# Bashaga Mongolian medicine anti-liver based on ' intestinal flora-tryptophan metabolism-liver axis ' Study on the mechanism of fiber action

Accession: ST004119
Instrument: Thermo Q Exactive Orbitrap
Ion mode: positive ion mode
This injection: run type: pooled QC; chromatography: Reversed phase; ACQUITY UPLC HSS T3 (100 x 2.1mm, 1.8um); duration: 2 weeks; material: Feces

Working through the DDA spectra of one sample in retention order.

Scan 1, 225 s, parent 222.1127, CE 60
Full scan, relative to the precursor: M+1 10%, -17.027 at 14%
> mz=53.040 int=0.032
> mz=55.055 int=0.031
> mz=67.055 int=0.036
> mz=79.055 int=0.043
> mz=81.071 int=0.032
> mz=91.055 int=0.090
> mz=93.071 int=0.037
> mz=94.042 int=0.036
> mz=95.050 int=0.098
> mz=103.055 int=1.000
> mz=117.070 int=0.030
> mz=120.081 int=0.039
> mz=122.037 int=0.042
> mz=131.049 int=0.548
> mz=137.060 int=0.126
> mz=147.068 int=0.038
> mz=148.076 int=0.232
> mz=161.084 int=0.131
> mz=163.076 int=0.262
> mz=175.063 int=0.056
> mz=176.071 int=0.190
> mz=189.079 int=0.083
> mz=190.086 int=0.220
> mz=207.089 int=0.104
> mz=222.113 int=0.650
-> The ion is C12H16NO3+. (p = 0.99).
Fragment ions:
m/z 222.113 C12H16NO3+ (precursor)
m/z 207.089 C11H13NO3+•
m/z 190.086 C11H12NO2+ loss of CH4O
m/z 176.071 C10H10NO2+ loss of C2H6O
m/z 163.076 C10H11O2+ loss of C2H5NO
m/z 161.084 C10H11NO+•
m/z 148.076 C9H10NO+ loss of C3H6O2
m/z 137.060 C8H9O2+ loss of C4H7NO
m/z 131.049 C9H7O+ loss of C3H9NO2
m/z 103.055 C8H7+ loss of C4H9NO3
m/z 95.050 C6H7O+ loss of C6H9NO2
m/z 91.055 C7H7+ loss of C5H9NO3
m/z 79.055 C6H7+ loss of C6H9NO3
Possible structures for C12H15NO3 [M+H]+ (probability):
N-[3-(4-hydroxy-3-methoxyphenyl)prop-2-enyl]acetamide, COc1cc(C=CCNC(C)=O)ccc1O (0.28)
none of these (0.72)

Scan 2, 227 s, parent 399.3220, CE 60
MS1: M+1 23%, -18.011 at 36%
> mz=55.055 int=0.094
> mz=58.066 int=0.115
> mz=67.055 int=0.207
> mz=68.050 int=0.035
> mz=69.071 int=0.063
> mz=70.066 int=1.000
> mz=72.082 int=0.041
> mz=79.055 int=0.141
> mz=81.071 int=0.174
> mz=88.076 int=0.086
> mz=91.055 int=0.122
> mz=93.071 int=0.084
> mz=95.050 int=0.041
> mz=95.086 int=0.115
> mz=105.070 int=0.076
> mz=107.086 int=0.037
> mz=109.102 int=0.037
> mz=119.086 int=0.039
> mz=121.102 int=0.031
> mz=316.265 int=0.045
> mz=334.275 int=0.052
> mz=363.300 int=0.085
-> Likely formula C22H42N2O4 ([M+H]+, ion C22H43N2O4+). (p = 0.90).
Fragment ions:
m/z 334.275 C21H36NO2+ loss of CH7NO2
m/z 316.265 C21H34NO+ loss of CH9NO3
m/z 105.070 C8H9+
m/z 95.086 C7H11+
m/z 95.050 C6H7O+
m/z 93.071 C7H9+
m/z 91.055 C7H7+
m/z 88.076 C4H10NO+
m/z 81.071 C6H9+
m/z 79.055 C6H7+
m/z 72.082 C4H10N+
m/z 70.066 C4H8N+
m/z 69.071 C5H9+
m/z 67.055 C5H7+
m/z 58.066 C3H8N+
m/z 55.055 C4H7+

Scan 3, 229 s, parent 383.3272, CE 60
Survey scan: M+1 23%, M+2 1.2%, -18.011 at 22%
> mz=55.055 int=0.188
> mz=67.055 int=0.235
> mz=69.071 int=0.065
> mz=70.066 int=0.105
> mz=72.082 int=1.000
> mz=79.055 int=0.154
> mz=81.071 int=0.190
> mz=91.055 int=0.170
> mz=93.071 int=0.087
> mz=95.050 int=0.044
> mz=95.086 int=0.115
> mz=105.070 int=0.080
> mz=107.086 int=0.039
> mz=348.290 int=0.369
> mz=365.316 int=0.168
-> Likely formula C22H42N2O3 ([M+H]+, ion C22H43N2O3+). (p = 0.96).
Fragment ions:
m/z 105.070 C8H9+
m/z 95.086 C7H11+
m/z 95.050 C6H7O+
m/z 93.071 C7H9+
m/z 91.055 C7H7+
m/z 81.071 C6H9+
m/z 79.055 C6H7+
m/z 72.082 C4H10N+
m/z 70.066 C4H8N+
m/z 69.071 C5H9+
m/z 67.055 C5H7+
m/z 55.055 C4H7+

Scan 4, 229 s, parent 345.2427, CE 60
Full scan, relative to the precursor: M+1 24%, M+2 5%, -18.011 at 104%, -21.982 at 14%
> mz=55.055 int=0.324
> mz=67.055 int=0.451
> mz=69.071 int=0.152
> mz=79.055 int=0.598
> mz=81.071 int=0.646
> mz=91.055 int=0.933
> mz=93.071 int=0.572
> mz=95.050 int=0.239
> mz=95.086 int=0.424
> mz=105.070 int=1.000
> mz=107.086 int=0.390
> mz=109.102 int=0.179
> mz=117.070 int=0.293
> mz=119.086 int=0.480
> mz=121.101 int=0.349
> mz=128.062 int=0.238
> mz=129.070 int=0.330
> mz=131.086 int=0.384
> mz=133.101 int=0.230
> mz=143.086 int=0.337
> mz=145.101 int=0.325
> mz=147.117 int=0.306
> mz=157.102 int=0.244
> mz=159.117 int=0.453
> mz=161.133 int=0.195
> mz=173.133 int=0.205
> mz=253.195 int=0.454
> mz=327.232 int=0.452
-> The ion is C22H33O3+. (p = 0.99).
Fragment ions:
m/z 173.133 C13H17+ loss of C9H16O3
m/z 161.133 C12H17+ loss of C10H16O3
m/z 159.117 C12H15+ loss of C10H18O3
m/z 157.102 C12H13+ loss of C10H20O3
m/z 147.117 C11H15+ loss of C11H18O3
m/z 145.101 C11H13+
m/z 143.086 C11H11+
m/z 133.101 C10H13+
m/z 131.086 C10H11+
m/z 129.070 C10H9+
m/z 128.062 C10H8+•
m/z 121.101 C9H13+
m/z 119.086 C9H11+
m/z 117.070 C9H9+
m/z 109.102 C8H13+
m/z 107.086 C8H11+
m/z 105.070 C8H9+
m/z 95.086 C7H11+
m/z 95.050 C6H7O+
m/z 93.071 C7H9+
m/z 91.055 C7H7+
m/z 81.071 C6H9+
m/z 79.055 C6H7+
m/z 69.071 C5H9+
m/z 67.055 C5H7+
m/z 55.055 C4H7+

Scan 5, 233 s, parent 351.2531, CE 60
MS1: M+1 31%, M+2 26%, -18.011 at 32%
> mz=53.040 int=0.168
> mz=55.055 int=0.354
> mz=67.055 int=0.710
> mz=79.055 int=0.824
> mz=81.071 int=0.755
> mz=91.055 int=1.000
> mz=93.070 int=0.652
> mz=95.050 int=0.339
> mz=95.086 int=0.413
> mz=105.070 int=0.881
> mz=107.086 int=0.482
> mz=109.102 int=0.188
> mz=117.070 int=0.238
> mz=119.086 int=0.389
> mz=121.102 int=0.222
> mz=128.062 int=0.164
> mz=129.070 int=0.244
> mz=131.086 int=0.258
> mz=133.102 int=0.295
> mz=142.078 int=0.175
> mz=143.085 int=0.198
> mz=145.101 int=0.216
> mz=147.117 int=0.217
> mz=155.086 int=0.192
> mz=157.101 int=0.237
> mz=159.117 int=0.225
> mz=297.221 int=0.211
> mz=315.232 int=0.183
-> Likely formula C21H34O4 ([M+H]+, ion C21H35O4+). (p = 0.95).
Fragment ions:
m/z 159.117 C12H15+ loss of C9H20O4
m/z 157.101 C12H13+ loss of C9H22O4
m/z 155.086 C12H11+ loss of C9H24O4
m/z 147.117 C11H15+
m/z 145.101 C11H13+
m/z 143.085 C11H11+
m/z 142.078 C11H10+•
m/z 133.102 C10H13+
m/z 131.086 C10H11+
m/z 129.070 C10H9+
m/z 128.062 C10H8+•
m/z 121.102 C9H13+
m/z 119.086 C9H11+
m/z 117.070 C9H9+
m/z 109.102 C8H13+
m/z 107.086 C8H11+
m/z 105.070 C8H9+
m/z 95.086 C7H11+
m/z 95.050 C6H7O+
m/z 93.070 C7H9+
m/z 91.055 C7H7+
m/z 81.071 C6H9+
m/z 79.055 C6H7+
m/z 67.055 C5H7+
m/z 55.055 C4H7+
m/z 53.040 C4H5+
Possible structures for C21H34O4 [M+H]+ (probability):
Tetrahydrocorticosterone, CC12CC(O)C3C(CCC4CC(O)CCC43C)C1CCC2C(=O)CO (0.24)
none of these (0.76)

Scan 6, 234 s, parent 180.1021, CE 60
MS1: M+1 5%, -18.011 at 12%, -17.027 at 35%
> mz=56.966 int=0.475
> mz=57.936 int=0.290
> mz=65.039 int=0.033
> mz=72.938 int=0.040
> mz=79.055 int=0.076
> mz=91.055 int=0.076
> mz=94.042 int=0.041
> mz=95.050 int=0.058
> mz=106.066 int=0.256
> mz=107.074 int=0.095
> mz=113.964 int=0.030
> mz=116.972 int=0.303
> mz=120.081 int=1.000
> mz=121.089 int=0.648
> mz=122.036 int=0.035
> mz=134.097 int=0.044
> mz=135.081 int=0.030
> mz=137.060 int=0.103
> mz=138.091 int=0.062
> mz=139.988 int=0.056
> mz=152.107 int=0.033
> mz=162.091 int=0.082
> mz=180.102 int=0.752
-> The ion is C10H14NO2+. (p = 0.98).
Fragment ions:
m/z 180.102 C10H14NO2+ (precursor)
m/z 162.091 C10H12NO+ loss of H2O
m/z 138.091 C8H12NO+ loss of C2H2O
m/z 137.060 C8H9O2+ loss of C2H5N
m/z 134.097 C9H12N+ loss of CH2O2
m/z 121.089 C8H11N+•
m/z 120.081 C8H10N+ loss of C2H4O2
m/z 106.066 C7H8N+ loss of C3H6O2
m/z 95.050 C6H7O+ loss of C4H7NO
m/z 91.055 C7H7+ loss of C3H7NO2
m/z 79.055 C6H7+ loss of C4H7NO2

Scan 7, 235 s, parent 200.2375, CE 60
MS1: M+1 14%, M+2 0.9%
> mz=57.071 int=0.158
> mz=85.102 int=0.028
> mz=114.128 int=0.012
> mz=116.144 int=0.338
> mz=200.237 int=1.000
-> The ion is C13H30N+. (p = 1.00).
Fragment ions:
m/z 200.237 C13H30N+ (precursor)
m/z 116.144 C7H18N+ loss of C6H12
m/z 85.102 C6H13+ loss of C7H17N
m/z 57.071 C4H9+ loss of C9H21N

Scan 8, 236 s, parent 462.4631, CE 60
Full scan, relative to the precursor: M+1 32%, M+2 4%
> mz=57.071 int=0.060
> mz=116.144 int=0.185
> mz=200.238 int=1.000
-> No confident match or formula.

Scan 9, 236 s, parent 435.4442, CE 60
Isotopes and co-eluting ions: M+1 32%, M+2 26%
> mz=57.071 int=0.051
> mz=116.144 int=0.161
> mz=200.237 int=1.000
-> No confident match or formula.

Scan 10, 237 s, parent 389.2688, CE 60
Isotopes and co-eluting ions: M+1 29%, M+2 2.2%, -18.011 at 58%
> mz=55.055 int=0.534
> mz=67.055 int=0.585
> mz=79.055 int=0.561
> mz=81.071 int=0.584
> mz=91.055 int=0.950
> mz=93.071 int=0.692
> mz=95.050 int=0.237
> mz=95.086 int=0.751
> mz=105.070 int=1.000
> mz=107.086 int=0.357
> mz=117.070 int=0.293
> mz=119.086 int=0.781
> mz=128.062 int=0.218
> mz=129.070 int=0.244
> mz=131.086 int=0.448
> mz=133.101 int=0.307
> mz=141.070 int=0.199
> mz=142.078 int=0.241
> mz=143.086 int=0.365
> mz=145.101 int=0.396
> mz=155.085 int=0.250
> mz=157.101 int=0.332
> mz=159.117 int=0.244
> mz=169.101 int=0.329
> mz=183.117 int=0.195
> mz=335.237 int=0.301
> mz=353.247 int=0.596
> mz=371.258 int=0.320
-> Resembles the [M+H-H2O]+ spectrum of Gitoxigenin (CC12CCC(O)CC1CCC1C2CCC2(C)C(C3=CC(=O)OC3)C(O)CC12O, m/z 373.2373); the precursor differs by +CH4. That gives C24H37O4+. Treat the relationship as a lead only.
Fragment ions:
m/z 183.117 C14H15+
m/z 169.101 C13H13+
m/z 159.117 C12H15+
m/z 157.101 C12H13+
m/z 145.101 C11H13+
m/z 143.086 C11H11+
m/z 142.078 C11H10+•
m/z 141.070 C11H9+
m/z 133.101 C10H13+
m/z 131.086 C10H11+
m/z 129.070 C10H9+
m/z 119.086 C9H11+
m/z 117.070 C9H9+
m/z 107.086 C8H11+
m/z 105.070 C8H9+
m/z 95.086 C7H11+
m/z 93.071 C7H9+
m/z 91.055 C7H7+
m/z 81.071 C6H9+
m/z 79.055 C6H7+
m/z 67.055 C5H7+

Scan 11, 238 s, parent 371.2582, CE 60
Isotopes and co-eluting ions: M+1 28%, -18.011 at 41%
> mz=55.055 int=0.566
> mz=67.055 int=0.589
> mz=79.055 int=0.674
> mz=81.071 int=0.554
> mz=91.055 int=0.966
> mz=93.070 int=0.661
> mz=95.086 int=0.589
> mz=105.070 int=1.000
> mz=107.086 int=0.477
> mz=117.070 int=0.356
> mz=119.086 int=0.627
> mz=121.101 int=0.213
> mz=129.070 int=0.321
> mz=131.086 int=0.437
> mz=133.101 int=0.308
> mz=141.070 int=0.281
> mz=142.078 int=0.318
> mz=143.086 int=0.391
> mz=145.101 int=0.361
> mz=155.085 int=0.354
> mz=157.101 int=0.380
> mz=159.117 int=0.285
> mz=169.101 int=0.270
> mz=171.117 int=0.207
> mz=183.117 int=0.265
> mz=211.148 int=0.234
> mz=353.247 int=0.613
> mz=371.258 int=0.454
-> The ion is C24H35O3+. (p = 0.99).
Fragment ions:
m/z 371.258 C24H35O3+ (precursor)
m/z 183.117 C14H15+ loss of C10H20O3
m/z 171.117 C13H15+
m/z 169.101 C13H13+
m/z 159.117 C12H15+
m/z 157.101 C12H13+
m/z 155.085 C12H11+
m/z 145.101 C11H13+
m/z 143.086 C11H11+
m/z 142.078 C11H10+•
m/z 141.070 C11H9+
m/z 133.101 C10H13+
m/z 131.086 C10H11+
m/z 129.070 C10H9+
m/z 121.101 C9H13+
m/z 119.086 C9H11+
m/z 117.070 C9H9+
m/z 107.086 C8H11+
m/z 105.070 C8H9+
m/z 95.086 C7H11+
m/z 93.070 C7H9+
m/z 91.055 C7H7+
m/z 81.071 C6H9+
m/z 79.055 C6H7+
m/z 67.055 C5H7+
m/z 55.055 C4H7+

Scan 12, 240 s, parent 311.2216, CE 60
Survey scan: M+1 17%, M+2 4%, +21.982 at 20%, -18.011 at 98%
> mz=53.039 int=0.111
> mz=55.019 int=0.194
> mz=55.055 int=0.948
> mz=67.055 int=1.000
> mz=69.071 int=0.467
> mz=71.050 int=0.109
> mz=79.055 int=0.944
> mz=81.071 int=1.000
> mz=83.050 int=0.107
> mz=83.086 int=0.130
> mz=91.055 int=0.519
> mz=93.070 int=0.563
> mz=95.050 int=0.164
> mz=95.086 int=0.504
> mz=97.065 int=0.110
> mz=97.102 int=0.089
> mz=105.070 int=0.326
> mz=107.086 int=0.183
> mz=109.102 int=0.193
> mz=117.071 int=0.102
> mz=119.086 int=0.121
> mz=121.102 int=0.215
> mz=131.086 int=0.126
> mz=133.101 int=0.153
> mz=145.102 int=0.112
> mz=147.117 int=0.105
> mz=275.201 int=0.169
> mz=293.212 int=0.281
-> The ion is C18H31O4+. (p = 1.00).
Fragment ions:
m/z 147.117 C11H15+ loss of C7H16O4
m/z 145.102 C11H13+ loss of C7H18O4
m/z 133.101 C10H13+ loss of C8H18O4
m/z 131.086 C10H11+ loss of C8H20O4
m/z 121.102 C9H13+ loss of C9H18O4
m/z 119.086 C9H11+ loss of C9H20O4
m/z 117.071 C9H9+ loss of C9H22O4
m/z 109.102 C8H13+
m/z 107.086 C8H11+
m/z 105.070 C8H9+
m/z 97.102 C7H13+
m/z 97.065 C6H9O+
m/z 95.086 C7H11+
m/z 95.050 C6H7O+
m/z 93.070 C7H9+
m/z 91.055 C7H7+
m/z 83.086 C6H11+
m/z 83.050 C5H7O+
m/z 81.071 C6H9+
m/z 79.055 C6H7+
m/z 71.050 C4H7O+
m/z 69.071 C5H9+
m/z 67.055 C5H7+
m/z 55.055 C4H7+
m/z 55.019 C3H3O+
m/z 53.039 C4H5+
Possible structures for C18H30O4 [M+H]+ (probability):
Sterebin A, CC(=O)C=CC1C(C)(O)C(O)C(O)C2C(C)(C)CCCC21C (0.24)
none of these (0.76)
